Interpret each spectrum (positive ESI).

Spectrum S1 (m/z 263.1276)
263.1277 / 100.0 <precursor>; 135.1165 / 29.6 <C10H15+ (loss of C5H4O4)>; 93.0704 / 25.1 <C7H9+ (loss of C8H10O4)>; 81.0706 / 25.1 <C6H9+ (loss of C9H10O4)>; 95.0860 / 23.6 <C7H11+ (loss of C8H8O4)>; 193.0498 / 23.4 <C10H9O4+ (loss of C5H10)>; 121.1012 / 20.8 <C9H13+ (loss of C6H6O4)>; 133.1012 / 19.5 <C10H13+ (loss of C5H6O4)>; 109.1014 / 19.3 <C8H13+ (loss of C7H6O4)>; 187.0753 / 18.0 <C12H11O2+ (loss of C3H8O2)>
-> The ion is C15H19O4+. RT 312 s.

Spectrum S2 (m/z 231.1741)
175.1116 / 100.0 <C12H15O+ (loss of C4H8)>; 231.1741 / 63.8 <precursor>; 189.1272 / 15.5 <C13H17O+ (loss of C3H6)>; 161.0960 / 7.4 <C11H13O+ (loss of C5H10)>; 176.1150 / 5.2; 160.0881 / 4.0; 71.0862 / 2.6; 188.1199 / 2.1; 174.1036 / 2.1
-> The ion is C16H23O+. RT 365 s.

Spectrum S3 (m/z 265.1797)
81.0705 / 100.0 <C6H9+ (loss of C10H16O3)>; 95.0860 / 91.9 <C7H11+ (loss of C9H14O3)>; 67.0549 / 80.3 <C5H7+ (loss of C11H18O3)>; 109.1015 / 58.1 <C8H13+ (loss of C8H12O3)>; 265.1799 / 52.3 <precursor>; 123.1170 / 32.6 <C9H15+ (loss of C7H10O3)>; 93.0704 / 30.3 <C7H9+ (loss of C9H16O3)>; 69.0706 / 26.0 <C5H9+ (loss of C11H16O3)>; 151.1117 / 26.0 <C10H15O+ (loss of C6H10O2)>; 81.0340 / 24.0 <C5H5O+ (loss of C11H20O2)>
-> The ion is C16H25O3+. RT 314 s.

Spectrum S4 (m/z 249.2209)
249.2213 / 100.0 <precursor>; 95.0859 / 89.9 <C7H11+ (loss of C10H18O)>; 81.0705 / 86.8 <C6H9+ (loss of C11H20O)>; 67.0549 / 58.1 <C5H7+ (loss of C12H22O)>; 109.1015 / 52.3 <C8H13+ (loss of C9H16O)>; 231.2097 / 30.6; 93.0703 / 28.7 <C7H9+ (loss of C10H20O)>; 203.0586 / 27.8; 69.0706 / 26.2 <C5H9+ (loss of C12H20O)>; 119.0856 / 25.0 <C9H11+ (loss of C8H18O)>
-> The ion is C17H29O+. RT 328 s.

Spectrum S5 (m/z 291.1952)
291.1953 / 100.0 <precursor>; 245.1899 / 18.3; 81.0704 / 15.0 <C6H9+>; 95.0859 / 14.2 <C7H11+ (loss of C11H16O3)>; 67.0549 / 12.0 <C5H7+>; 93.0704 / 11.6 <C7H9+ (loss of C11H18O3)>; 109.1014 / 11.2 <C8H13+ (loss of C10H14O3)>; 109.0288 / 10.2 <C6H5O2+ (loss of C12H22O)>; 107.0858 / 10.1 <C8H11+ (loss of C10H16O3)>; 95.0496 / 8.9 <C6H7O+ (loss of C12H20O2)>
-> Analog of FA 18:4; mass difference +13.9793, +O -H2. Likely C18H26O3, observed as [M+H]+. Suggests CH2 oxidized to a carbonyl. The link is tentative. RT 331 s.

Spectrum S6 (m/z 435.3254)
435.3251 / 100.0 <precursor>; 201.1635 / 74.7 <C15H21+>; 213.1634 / 39.6 <C16H21+>; 199.1481 / 33.9 <C15H19+>; 159.1164 / 31.5 <C12H15+>; 119.0855 / 31.3 <C9H11+>; 189.1636 / 29.7 <C14H21+>; 389.3192 / 27.2; 187.1476 / 25.7 <C14H19+>; 145.1010 / 25.0 <C11H13+>
-> The ion is C30H43O2+. Class: Prenol lipids. RT 322 s.

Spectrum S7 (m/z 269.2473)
81.0704 / 100.0 <C6H9+ (loss of C11H24O2)>; 95.0859 / 81.9 <C7H11+ (loss of C10H22O2)>; 93.0704 / 72.2 <C7H9+ (loss of C10H24O2)>; 67.0549 / 57.2 <C5H7+>; 135.1168 / 43.0 <C10H15+ (loss of C7H18O2)>; 107.0859 / 39.6 <C8H11+ (loss of C9H22O2)>; 149.1323 / 38.3; 159.1167 / 33.5; 83.0861 / 33.2 <C6H11+ (loss of C11H22O2)>; 109.1015 / 29.3 <C8H13+ (loss of C9H20O2)>
-> The ion is C17H33O2+. RT 318 s.

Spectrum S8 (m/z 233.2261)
233.2260 / 100.0 <precursor>; 135.1168 / 88.1 <C10H15+ (loss of C7H14)>; 95.0859 / 49.1 <C7H11+ (loss of C10H18)>; 81.0704 / 49.0 <C6H9+ (loss of C11H20)>; 121.1013 / 46.0 <C9H13+ (loss of C8H16)>; 149.1325 / 39.2 <C11H17+ (loss of C6H12)>; 93.0704 / 33.8 <C7H9+ (loss of C10H20)>; 107.0858 / 29.4 <C8H11+ (loss of C9H18)>; 109.1014 / 24.8 <C8H13+ (loss of C9H16)>; 67.0549 / 22.9 <C5H7+ (loss of C12H22)>
-> The ion is C17H29+. RT 317 s.

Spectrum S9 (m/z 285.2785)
95.0860 / 100.0 <C7H11+ (loss of C11H26O2)>; 81.0704 / 85.0 <C6H9+>; 97.1016 / 69.2 <C7H13+ (loss of C11H24O2)>; 109.1015 / 61.6 <C8H13+ (loss of C10H24O2)>; 83.0861 / 60.3 <C6H11+>; 69.0706 / 53.1 <C5H9+>; 67.0549 / 39.7 <C5H7+>; 123.1169 / 36.0 <C9H15+ (loss of C9H22O2)>; 111.1172 / 31.6 <C8H15+ (loss of C10H22O2)>; 85.0653 / 23.9 <C5H9O+>
-> The ion is C18H37O2+. Class: Fatty Acyls. RT 331 s.

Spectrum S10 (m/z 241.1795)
69.0705 / 100.0 <C5H9+ (loss of C9H16O3)>; 113.0599 / 92.5 <C6H9O2+ (loss of C8H16O)>; 223.1686 / 53.4; 173.1326 / 44.0 <C13H17+ (loss of CH8O3)>; 163.1483 / 43.9 <C12H19+ (loss of C2H6O3)>; 187.1480 / 40.6 <C14H19+ (loss of 3 H2O)>; 205.1588 / 37.8 <C14H21O+ (loss of 2 H2O)>; 121.1012 / 37.3 <C9H13+ (loss of C5H12O3)>; 95.0860 / 35.7 <C7H11+ (loss of C7H14O3)>; 199.1479 / 35.5
-> The ion is C14H25O3+. RT 346 s.

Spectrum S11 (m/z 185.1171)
139.1116 / 100.0 <C9H15O+ (loss of CH2O2)>; 121.1012 / 76.7 <C9H13+ (loss of CH2O2 + H2O)>; 71.0498 / 73.0 <C4H7O+ (loss of C6H10O2)>; 93.0704 / 65.4 <C7H9+ (loss of C3H8O3)>; 185.1169 / 44.8 <precursor>; 69.0706 / 39.7 <C5H9+ (loss of C5H8O3)>; 84.9602 / 39.0; 107.0860 / 36.6 <C8H11+ (loss of C2H6O3)>; 81.0705 / 36.0 <C6H9+ (loss of C4H8O3)>; 149.0960 / 34.8 <C10H13O+ (loss of 2 H2O)>
-> The ion is C10H17O3+. RT 326 s.
Candidates, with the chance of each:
- Sebacic acid, O=C(O)CCCCCCCCC(=O)O as [M+H-H2O]+ 28%
- oxacycloundecane-2,4-dione, O=C1CCCCCCCOC(=O)C1 as [M+H]+ 9%
- oxacycloundecane-2,3-dione, O=C1CCCCCCCCOC1=O as [M+H]+ 3%
- none of these 60%

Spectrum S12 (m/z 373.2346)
373.2363 / 100.0 <precursor>; 355.2245 / 91.4 <C21H32NaO3+ (loss of H2O)>; 356.2286 / 13.2; 323.1963 / 7.4; 71.0553 / 5.5; 177.0548 / 5.2 <C10H9O3+ (loss of C11H25NaO)>; 141.0083 / 5.1; 133.1013 / 4.9 <C10H13+>
-> Likely formula C21H34O4 ([M+Na]+, ion C21H34NaO4+). RT 339 s.

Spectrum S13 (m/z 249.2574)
95.0860 / 100.0 <C7H11+ (loss of C11H22)>; 81.0704 / 89.7 <C6H9+ (loss of C12H24)>; 109.1015 / 69.7 <C8H13+ (loss of C10H20)>; 67.0549 / 60.7 <C5H7+ (loss of C13H26)>; 249.2573 / 44.0 <precursor>; 123.1169 / 41.2 <C9H15+ (loss of C9H18)>; 137.1324 / 19.4 <C10H17+ (loss of C8H16)>; 83.0861 / 19.2 <C6H11+ (loss of C12H22)>; 69.0705 / 18.4 <C5H9+ (loss of C13H24)>; 97.1016 / 16.4 <C7H13+ (loss of C11H20)>
-> The ion is C18H33+. RT 332 s.

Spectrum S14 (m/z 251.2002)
81.0704 / 100.0 <C6H9+ (loss of C10H18O2)>; 67.0549 / 86.2 <C5H7+ (loss of C11H20O2)>; 95.0860 / 69.3 <C7H11+ (loss of C9H16O2)>; 121.1014 / 65.4 <C9H13+ (loss of C7H14O2)>; 251.2008 / 56.7 <precursor>; 109.1014 / 51.5 <C8H13+ (loss of C8H14O2)>; 135.1169 / 49.2 <C10H15+ (loss of C6H12O2)>; 93.0703 / 34.7 <C7H9+ (loss of C9H18O2)>; 123.1171 / 32.6 <C9H15+ (loss of C7H12O2)>; 107.0857 / 30.5 <C8H11+ (loss of C8H16O2)>
-> The ion is C16H27O2+. RT 373 s.

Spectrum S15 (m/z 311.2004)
311.2003 / 100.0 <precursor>; 145.1012 / 73.9 <C11H13+ (loss of C10H14O2)>; 236.1559 / 68.7 <C18H20+•>; 251.1793 / 65.7 <C19H23+ (loss of C2H4O2)>; 195.1167 / 16.6 <C15H15+ (loss of C6H12O2)>; 93.0703 / 15.6 <C7H9+>; 209.1318 / 15.1; 293.2121 / 12.2; 107.0860 / 12.1 <C8H11+>; 95.0856 / 10.1 <C7H11+>
-> The ion is C21H27O2+. RT 307 s.
Candidates, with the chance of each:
- Methyl 7,15-dihydroxydehydroabietate, COC(=O)C1(C)CCCC2(C)c3ccc(C(C)(C)O)cc3C(O)CC12 as [M+H-2H2O]+ 20%
- COC(=O)C1(C)CCCC2(C)C1=CC(O)c1cc(C(C)C)ccc12 as [M+H-H2O]+ 17%
- none of these 63%

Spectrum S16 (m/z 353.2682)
261.2209 / 100.0 <C18H29O+ (loss of C3H8O3)>; 81.0705 / 89.3 <C6H9+>; 95.0859 / 72.4 <C7H11+>; 67.0550 / 52.4 <C5H7+>; 93.0703 / 51.5 <C7H9+>; 107.0858 / 45.9 <C8H11+>; 149.1324 / 45.1 <C11H17+>; 109.1015 / 42.0 <C8H13+>; 243.2113 / 40.3 <C18H27+ (loss of C3H10O4)>; 135.1169 / 36.6 <C10H15+>
-> Lipid MG 18:3 (C21H36O4, [M+H]+); chains and positions are not fixed. RT 348 s.

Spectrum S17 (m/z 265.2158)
95.0860 / 100.0 <C7H11+ (loss of C10H18O2)>; 81.0705 / 76.2 <C6H9+ (loss of C11H20O2)>; 265.2163 / 67.5 <precursor>; 67.0549 / 56.9 <C5H7+ (loss of C12H22O2)>; 109.1016 / 38.5 <C8H13+ (loss of C9H16O2)>; 69.0706 / 24.5 <C5H9+ (loss of C12H20O2)>; 93.0702 / 23.5 <C7H9+ (loss of C10H20O2)>; 107.0860 / 23.5 <C8H11+ (loss of C9H18O2)>; 135.1170 / 16.3 <C10H15+ (loss of C7H14O2)>; 71.0862 / 15.9 <C5H11+ (loss of C12H18O2)>
-> The ion is C17H29O2+. Class: Fatty Acyls. RT 354 s.

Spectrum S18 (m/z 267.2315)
109.1015 / 100.0 <C8H13+ (loss of C9H18O2)>; 95.0859 / 33.0 <C7H11+ (loss of C10H20O2)>; 81.0704 / 25.1 <C6H9+ (loss of C11H22O2)>; 67.0549 / 23.3 <C5H7+>; 71.0862 / 20.5 <C5H11+ (loss of C12H20O2)>; 99.0808 / 15.7 <C6H11O+ (loss of C11H20O)>; 83.0861 / 11.4 <C6H11+ (loss of C11H20O2)>; 267.2322 / 10.1 <precursor>; 123.1169 / 9.3 <C9H15+ (loss of C8H16O2)>; 97.1016 / 9.3 <C7H13+ (loss of C10H18O2)>
-> The ion is C17H31O2+. RT 336 s.

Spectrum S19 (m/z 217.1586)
161.0960 / 100.0 <C11H13O+ (loss of C4H8)>; 217.1585 / 41.6 <precursor>; 175.1116 / 14.7 <C12H15O+ (loss of C3H6)>; 147.0804 / 5.8 <C10H11O+ (loss of C5H10)>; 172.0745 / 5.4; 162.0992 / 4.4; 71.0861 / 3.7; 57.0706 / 2.8
-> The ion is C15H21O+. RT 362 s.

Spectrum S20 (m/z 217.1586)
161.0961 / 100.0 <C11H13O+ (loss of C4H8)>; 217.1586 / 41.0 <precursor>; 175.1117 / 16.2 <C12H15O+ (loss of C3H6)>; 147.0804 / 5.8 <C10H11O+ (loss of C5H10)>; 162.0995 / 5.2; 71.0862 / 3.7; 57.0707 / 2.3
-> The ion is C15H21O+. RT 308 s.

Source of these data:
Instrument: Q Exactive
Run type: blank
Method: C18 reverse phase, positive mode, Q Exactive
Title: ONR Primary - Stool and Plasma
MassIVE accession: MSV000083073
